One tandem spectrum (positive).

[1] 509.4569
147.1172 : 51 <C11H15+>
149.1322 : 31 <C11H17+>
151.1118 : 29 <C10H15O+>
161.1328 : 39 <C12H17+>
163.1475 : 25 <C12H19+>
165.1280 : 30 <C11H17O+>
167.1429 : 16 <C11H19O+>
175.1475 : 34 <C13H19+>
179.1432 : 21 <C12H19O+>
189.1641 : 26 <C14H21+>
193.1585 : 20 <C13H21O+>
207.1724 : 13
221.2284 : 14
245.2264 : 98 <C18H29+>
246.2301 : 21
263.2372 : 100 <C18H31O+>
264.2387 : 16
324.3253 : 24
ID: Level 3: related to the [M+H]+ ion of Ricinoleic acid-C10:0, CCCCCCCCCC(=O)OC(CC=CCCCCCCCC(=O)O)CCCCCC, with +C4H8 (+56.0626 Da). Likely C32H60O4, observed as [M+H]+. Reads as C4H8 more (longer chain). tR 467 s.

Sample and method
Mass spectrometer: maXis
Study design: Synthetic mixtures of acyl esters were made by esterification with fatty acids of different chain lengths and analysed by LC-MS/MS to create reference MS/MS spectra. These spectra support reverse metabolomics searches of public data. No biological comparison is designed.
This injection: run type: standard; material: synthetic acyl ester mixture with fatty acid C11:0; method: LC-MS/MS, maXis Q-ToF, positive mode
Data set: Synthetic mixtures of acyl esters
Tags: acyl esters, lipid
